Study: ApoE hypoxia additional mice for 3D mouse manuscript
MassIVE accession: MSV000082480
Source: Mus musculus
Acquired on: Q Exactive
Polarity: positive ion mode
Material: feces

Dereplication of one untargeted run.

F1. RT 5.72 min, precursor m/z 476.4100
strong (>30%): 165.0914 [C10H13O2+] 121.1016 [C9H13+] 109.1015 [C8H13+] 107.0858 [C8H11+] 95.0857 [C7H11+] 81.0701 [C6H9+]
medium (5-30%): 459.3471 163.0755 [C10H11O2+] 161.1327 [C12H17+] 159.1171 [C12H15+] 149.1329 [C11H17+] 147.1173 [C11H15+] 137.1331 [C10H17+] 135.1174 [C10H15+] 133.1017 [C10H13+] 127.1122 [C8H15O+] 125.0966 [C8H13O+] 123.1172 [C9H15+] 119.0860 [C9H11+] 105.0702 [C8H9+] 93.0700 [C7H9+] 69.0703 [C5H9+]
Annotation: C30H54NO3+; most likely C30H50O3 as [M+NH4]+. No structure assigned. Likely class: Prenol lipids.

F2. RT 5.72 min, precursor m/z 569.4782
strong (>30%): 281.2477 [C18H33O2+] 263.2371 [C18H31O+] 253.2164 [C16H29O2+] 235.2058 [C16H27O+] 217.1953 [C16H25+] 135.1173 [C10H15+] 133.1017 [C10H13+] 121.1015 [C9H13+] 111.1171 [C8H15+] 109.1014 [C8H13+] 97.1013 [C7H13+] 95.0856 [C7H11+] 83.0857 [C6H11+] 81.0701 [C6H9+] 69.0702 [C5H9+]
medium (5-30%): 245.2266 [C18H29+] 161.1326 [C12H17+] 149.1328 [C11H17+] 147.1172 [C11H15+] 123.1172 [C9H15+] 67.0546 [C5H7+] 55.0548 [C4H7+]
Annotation: Tentative composition C34H65O6+.

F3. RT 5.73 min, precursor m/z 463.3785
strong (>30%): 165.0913 [C10H13O2+]
medium (5-30%): 428.3646 [C29H48O2+•] 427.3573 [C29H47O2+] 205.1228 [C13H17O2+] 203.1073 [C13H15O2+] 191.1072 [C12H15O2+] 177.0914 [C11H13O2+] 166.0945 164.0835 [C10H12O2+•] 163.1119 [C11H15O+] 149.0964 [C10H13O+] 97.1013 [C7H13+] 95.0856 [C7H11+] 83.0857 [C6H11+] 81.0701 [C6H9+] 69.0703 [C5H9+] 57.0704 [C4H9+]
weak (<5%): 429.3682 111.1171 [C8H15+] 109.1014 [C8H13+]
Annotation: Composition C29H51O4+; not identified further. Likely class: Prenol lipids.

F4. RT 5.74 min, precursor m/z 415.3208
strong (>30%): 153.0550 [C8H9O3+] 69.0703 [C5H9+]
medium (5-30%): 193.0868 [C11H13O3+] 167.0705 [C9H11O3+] 154.0583 137.0603 [C8H9O2+] 123.1172 [C9H15+] 111.1171 [C8H15+] 109.1015 [C8H13+] 97.1013 [C7H13+] 95.0856 [C7H11+] 83.0857 [C6H11+] 81.0701 [C6H9+] 71.0859 [C5H11+] 57.0704 [C4H9+] 55.0548 [C4H7+]
weak (<5%): 415.3210 [precursor] 219.1018 [C13H15O3+] 207.1022 [C12H15O3+] 179.0708 [C10H11O3+] 177.0916 [C11H13O2+] 151.0757 [C9H11O2+]
Annotation: Composition C27H43O3+; not identified further. Likely class: Prenol lipids.

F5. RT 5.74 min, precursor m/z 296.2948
strong (>30%): 296.2951 [precursor] 279.2322 256.2638 [C16H34NO+] 228.2324 [C14H30NO+] 121.1016 [C9H13+] 109.1015 [C8H13+] 97.1014 [C7H13+] 95.0857 [C7H11+] 83.0857 [C6H11+] 81.0701 [C6H9+] 71.0859 [C5H11+] 69.0703 [C5H9+] 67.0546 [C5H7+] 57.0704 [C4H9+]
medium (5-30%): 261.2217 135.1173 [C10H15+] 128.1074 [C7H14NO+] 123.1172 [C9H15+] 107.0857 [C8H11+] 93.0700 [C7H9+] 58.0292 [C2H4NO+] 55.0547 [C4H7+]
Annotation: C19H38NO+; most likely C19H37NO as [M+H]+. No structure assigned.

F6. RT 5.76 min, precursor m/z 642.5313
strong (>30%): 279.2321 [C18H31O2+] 261.2216 [C18H29O+] 123.1172 [C9H15+] 121.1016 [C9H13+] 109.1015 [C8H13+] 95.0856 [C7H11+] 81.0701 [C6H9+] 67.0546 [C5H7+]
medium (5-30%): 297.2427 [C18H33O3+] 280.2355 243.2110 [C18H27+] 179.1434 [C12H19O+] 173.1177 [C9H17O3+] 165.1277 [C11H17O+] 161.1326 [C12H17+] 147.1172 [C11H15+] 137.1330 [C10H17+] 135.1173 [C10H15+] 107.0857 [C8H11+] 97.1013 [C7H13+] 93.0700 [C7H9+] 83.0857 [C6H11+]
Annotation: Tentative composition C37H72NO7+.

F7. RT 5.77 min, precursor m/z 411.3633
strong (>30%): 203.1800 [C15H23+] 189.1643 [C14H21+] 177.1642 [C13H21+] 175.1486 [C13H19+] 161.1327 [C12H17+] 149.1329 [C11H17+] 147.1173 [C11H15+] 145.1340 135.1174 [C10H15+] 133.1017 [C10H13+] 123.1172 [C9H15+] 121.1016 [C9H13+] 119.0859 [C9H11+] 109.1015 [C8H13+] 107.0858 [C8H11+] 95.0857 [C7H11+] 81.0701 [C6H9+]
medium (5-30%): 411.3625 [precursor] 217.1953 [C16H25+] 163.1483 [C12H19+] 97.1014 [C7H13+] 69.0703 [C5H9+]
Annotation: Formula only (level 4): ion C29H47O+; adduct uncertain.

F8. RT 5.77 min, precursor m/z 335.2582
strong (>30%): 335.2583 [precursor] 151.1121 [C10H15O+]
medium (5-30%): 303.2321 [C20H31O2+] 179.1434 [C12H19O+] 147.1174 [C11H15+] 133.1017 [C10H13+] 123.0808 [C8H11O+] 121.1015 [C9H13+] 119.0859 [C9H11+] 109.1016 [C8H13+] 109.0651 [C7H9O+] 107.0858 [C8H11+] 97.1013 [C7H13+] 95.0856 [C7H11+] 93.0700 [C7H9+] 89.0599 83.0856 [C6H11+] 81.0701 [C6H9+] 74.0968 69.0703 [C5H9+] 67.0546 [C5H7+] 57.0704 [C4H9+]
Annotation: Composition C21H35O3+; not identified further.

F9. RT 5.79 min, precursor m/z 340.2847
strong (>30%): 340.2849 [precursor] 226.1804 [C13H24NO2+] 198.1496 [C11H20NO2+] 168.1749 [C11H22N+] 140.1439 [C9H18N+] 70.0655 [C4H8N+]
medium (5-30%): 322.2742 [C20H36NO2+] 227.1837 208.1701 [C13H22NO+] 199.1530 180.1387 [C11H18NO+] 169.1783 162.1278 [C11H16N+] 123.1171 [C9H15+] 109.1014 [C8H13+] 95.0856 [C7H11+] 84.0445 [C4H6NO+] 83.0857 [C6H11+] 81.0701 [C6H9+] 69.0702 [C5H9+] 67.0546 [C5H7+] 58.0293 [C2H4NO+]
Annotation: Composition C20H38NO3+; not identified further.

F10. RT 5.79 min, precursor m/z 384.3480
strong (>30%): 338.3419 [C22H44NO+] 321.3154 [C22H41O+] 97.1013 [C7H13+] 83.0857 [C6H11+]
medium (5-30%): 339.3454 303.3047 [C22H39+] 149.1328 [C11H17+] 135.1172 [C10H15+] 121.1015 [C9H13+] 114.0916 [C6H12NO+] 111.1171 [C8H15+] 111.0807 [C7H11O+] 109.1014 [C8H13+] 100.0758 [C5H10NO+] 97.0649 [C6H9O+] 95.0856 [C7H11+] 92.0527 85.1013 [C6H13+] 81.0701 [C6H9+] 71.0858 [C5H11+] 69.0702 [C5H9+] 57.0704 [C4H9+]
Annotation: C23H46NO3+; most likely C23H45NO3 as [M+H]+. No structure assigned.
Chance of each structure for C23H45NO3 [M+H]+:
23-amino-23-oxotricosanoic acid, NC(=O)CCCCCCCCCCCCCCCCCCCCCC(=O)O 14%
other 86%

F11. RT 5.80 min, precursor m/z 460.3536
strong (>30%): 460.3550 [precursor] 165.0914 [C10H13O2+] 164.0835 [C10H12O2+•]
medium (5-30%): 443.3478 442.3440 [C27H44N3O2+] 415.3530 414.3493 [C26H44N3O+] 205.1228 [C13H17O2+] 166.0943 95.0856 [C7H11+]
weak (<5%): 136.0889 81.0701 [C6H9+] 69.0703 [C5H9+]
Annotation: Level 4: C27H45N3O3 | [M+H]+.

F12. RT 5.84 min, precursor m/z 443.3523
strong (>30%): 165.0914 [C10H13O2+] 109.1015 [C8H13+] 95.0857 [C7H11+] 83.0857 [C6H11+] 81.0701 [C6H9+] 69.0703 [C5H9+]
medium (5-30%): 427.3566 426.3495 [C29H46O2+•] 205.1230 [C13H17O2+] 203.1075 [C13H15O2+] 175.1121 [C12H15O+] 173.1328 [C13H17+] 159.1169 [C12H15+] 157.1015 [C12H13+] 151.0757 [C9H11O2+] 135.1174 [C10H15+] 123.1172 [C9H15+] 121.1016 [C9H13+] 107.0857 [C8H11+] 97.1014 [C7H13+] 57.0704 [C4H9+] 55.0548 [C4H7+]
Annotation: Composition C29H47O3+; not identified further.

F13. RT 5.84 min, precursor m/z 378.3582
strong (>30%): 263.2007 151.0968 [C6H15O4+] 89.0598 57.0704 [C4H9+]
medium (5-30%): 361.3315 [C21H45O4+] 347.2582 319.2629 291.2322 264.2039 231.1594 193.1229 153.1277 [C10H17O+] 135.1173 [C10H15+] 133.0864 107.0705 [C4H11O3+] 97.1012 [C7H13+] 95.0856 [C7H11+] 85.1013 [C6H13+] 85.0650 [C5H9O+] 81.0701 [C6H9+] 71.0859 [C5H11+] 69.0702 [C5H9+]
Annotation: C21H48NO4+; most likely C21H44O4 as [M+NH4]+. No structure assigned. Likely class: Organooxygen compounds.
Chance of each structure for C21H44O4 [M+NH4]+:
2-[2-(2-pentadecoxyethoxy)ethoxy]ethanol, CCCCCCCCCCCCCCCOCCOCCOCCO 48%
other 52%

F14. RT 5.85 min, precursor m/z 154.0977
strong (>30%): 154.0978 [precursor] 114.0917 [C6H12NO+] 112.0872 [C5H10N3+] 112.0508 [C4H6N3O+] 95.0605 [C5H7N2+]
medium (5-30%): 139.0745 [C6H9N3O+•] 137.0715 [C7H9N2O+] 136.0875 [C7H10N3+] 126.0667 [C5H8N3O+] 114.0666 [C4H8N3O+] 113.0713 [C5H9N2O+] 113.0170 112.0761 [C6H10NO+] 112.0183 111.0919 [C6H11N2+] 111.0668 110.0716 [C5H8N3+] 98.0477 96.0446 [C5H6NO+] 89.0021 83.0606 [C4H7N2+] 72.0448 [C3H6NO+]
Annotation: Composition C7H12N3O+; not identified further.

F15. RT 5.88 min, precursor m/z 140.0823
strong (>30%): 140.0824 [precursor] 122.0717 [C6H8N3+] 100.0507 [C3H6N3O+] 99.0555 [C4H7N2O+] 98.0715 [C4H8N3+] 58.0293 [C2H4NO+]
medium (5-30%): 123.0556 [C6H7N2O+] 116.9723 101.0348 100.0872 100.0759 [C5H10NO+] 99.0918 98.0477 97.0763 [C5H9N2+] 95.0605 [C5H7N2+] 82.0654 [C5H8N+] 81.0450 [C4H5N2+] 72.0448 [C3H6NO+] 60.0449 [C2H6NO+] 59.0609 [C2H7N2+] 57.0453 [C2H5N2+] 56.0500 [C3H6N+]
Annotation: Composition C6H10N3O+; not identified further.

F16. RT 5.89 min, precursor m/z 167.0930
strong (>30%): 126.0667 [C5H8N3O+] 125.0827 [C5H9N4+]
medium (5-30%): 167.0931 [precursor] 150.0665 [C7H8N3O+] 149.0714 127.0619 [C4H7N4O+] 127.0506 126.0860 126.0555 124.0874 [C6H10N3+] 120.0811 109.0764 [C6H9N2+] 98.0477 95.0605 [C5H7N2+]
weak (<5%): 150.1030 139.0746 137.0953 126.0223 84.0446 [C4H6NO+]
Annotation: Composition C7H11N4O+; not identified further.

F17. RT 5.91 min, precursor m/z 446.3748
strong (>30%): 428.3651 [C27H46N3O+] 165.0913 [C10H13O2+] 164.0835 [C10H12O2+•]
medium (5-30%): 429.3685 205.1228 [C13H17O2+] 166.0945 83.0857 [C6H11+] 69.0702 [C5H9+]
Annotation: Level 4: C27H47N3O2 | [M+H]+.

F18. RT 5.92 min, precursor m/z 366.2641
strong (>30%): 366.2642 [precursor] 180.1387 [C11H18NO+] 110.0603 [C6H8NO+] 81.0701 [C6H9+]
medium (5-30%): 350.2693 348.2531 [C21H34NO3+] 334.2375 [C20H32NO3+] 316.2276 [C20H30NO2+] 234.1489 [C14H20NO2+] 153.1278 [C10H17O+] 121.1016 [C9H13+] 120.0812 [C8H10N+] 109.1014 [C8H13+] 107.0858 [C8H11+] 107.0733 [C7H9N+•] 95.0857 [C7H11+] 93.0700 [C7H9+] 83.0857 [C6H11+] 79.0545 [C6H7+] 69.0702 [C5H9+] 67.0546 [C5H7+] 55.0548 [C4H7+]
Annotation: Composition C21H36NO4+; not identified further.

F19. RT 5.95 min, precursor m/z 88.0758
strong (>30%): 88.0759 [precursor] 70.0655 [C4H8N+]
weak (<5%): 72.0812 72.0448 [C3H6NO+] 71.0688
Annotation: C4H10NO+; most likely C4H9NO as [M+H]+. No structure assigned.
Chance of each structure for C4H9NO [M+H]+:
4-Aminobutanal, NCCCC=O 10%
other 90%

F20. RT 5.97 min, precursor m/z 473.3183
strong (>30%): 417.2557 [C25H38O3P+] 361.1932 [C21H30O3P+] 305.1305 [C17H22O3P+] 249.0678 [C13H14O3P+]
medium (5-30%): 473.3184 [precursor] 418.2591 362.1965 306.1339 57.0704 [C4H9+]
Annotation: C29H46O3P+; most likely C29H45O3P as [M+H]+. No structure assigned. Likely class: Benzene and substituted derivatives.
Chance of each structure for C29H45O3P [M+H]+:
CC(C)(C)c1ccc(OP(C)(=O)Oc2ccc(C(C)(C)C)cc2C(C)(C)C)c(C(C)(C)C)c1 25%
bis(2,4-ditert-butylphenyl) methyl phosphite, COP(Oc1ccc(C(C)(C)C)cc1C(C)(C)C)Oc1ccc(C(C)(C)C)cc1C(C)(C)C 14%
Cc1cc(C(C)(C)C)c(OP(O)Oc2ccc(C(C)(C)C)cc2C(C)(C)C)c(C(C)(C)C)c1 11%
other 50%

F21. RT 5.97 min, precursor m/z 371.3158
strong (>30%): 147.0656 [C6H11O4+] 129.0551 [C6H9O3+] 111.0443 [C6H7O2+] 101.0599 [C5H9O2+]
medium (5-30%): 148.0689 130.0584 83.0494 [C5H7O+] 71.0859 [C5H11+] 57.0704 [C4H9+ from *CCCC] 55.0547 [C4H7+]
weak (<5%): 112.0476
Annotation: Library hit: Di(2-ethylhexyl) adipate; C22H42O4; [M+H]+; CCCCC(CC)COC(=O)CCCCC(=O)OCC(CC)CCCC. Class: Lipids and lipid-like molecules / Fatty Acyls.

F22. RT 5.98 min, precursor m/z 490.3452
strong (>30%): 473.3186 [C29H46O3P+] 417.2557 [C25H38O3P+] 361.1931 [C21H30O3P+] 305.1304 [C17H22O3P+]
medium (5-30%): 474.3217 418.2586 377.1882 362.1965 306.1331 249.0679 [C13H14O3P+] 57.0704 [C4H9+]
weak (<5%): 378.1914
Annotation: Composition C29H49NO3P+; not identified further. Another ion of the same compound would help confirm this.

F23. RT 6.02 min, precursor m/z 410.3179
strong (>30%): 410.3179 [precursor] 191.1073 [C12H15O2+] 189.0916 [C12H13O2+] 151.0757 [C9H11O2+] 81.0701 [C6H9+]
medium (5-30%): 218.1306 206.1310 [C13H18O2+•] 203.1075 [C13H15O2+] 192.1102 163.0755 [C10H11O2+] 152.0790 150.0679 [C9H10O2+•] 149.1328 [C11H17+] 135.1173 [C10H15+] 123.1172 [C9H15+] 121.1015 [C9H13+] 119.0859 [C9H11+] 109.1015 [C8H13+] 107.0857 [C8H11+] 95.0856 [C7H11+] 93.0700 [C7H9+] 69.0702 [C5H9+]
Annotation: Formula only (level 4): ion C28H42O2+; adduct uncertain.

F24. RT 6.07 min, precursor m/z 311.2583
strong (>30%): 121.1016 [C9H13+] 109.1015 [C8H13+] 95.0857 [C7H11+] 81.0701 [C6H9+] 67.0546 [C5H7+]
medium (5-30%): 279.2323 [C18H31O2+] 261.2214 [C18H29O+] 161.1327 [C12H17+] 147.1173 [C11H15+] 135.1174 [C10H15+] 133.1017 [C10H13+] 123.1172 [C9H15+] 107.0858 [C8H11+] 105.0702 [C8H9+] 97.1013 [C7H13+] 93.0700 [C7H9+] 91.0543 [C7H7+] 83.0857 [C6H11+] 79.0545 [C6H7+] 71.0495 [C4H7O+] 69.0703 [C5H9+] 55.0548 [C4H7+]
Annotation: Composition C19H35O3+; not identified further. Likely class: Fatty Acyls.

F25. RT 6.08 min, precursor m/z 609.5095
strong (>30%): 279.2323 [C18H31O2+] 261.2216 [C18H29O+] 123.1172 [C9H15+] 121.1016 [C9H13+] 109.1015 [C8H13+] 95.0857 [C7H11+] 81.0701 [C6H9+] 67.0547 [C5H7+]
medium (5-30%): 310.3108 282.2794 243.2110 [C18H27+] 179.1435 [C12H19O+] 165.1278 [C11H17O+] 161.1328 [C12H17+] 147.1172 [C11H15+] 137.1330 [C10H17+] 135.1173 [C10H15+] 107.0858 [C8H11+] 97.1014 [C7H13+] 93.0700 [C7H9+] 83.0858 [C6H11+] 69.0702 [C5H9+]
Annotation: Tentative composition C37H69O6+.
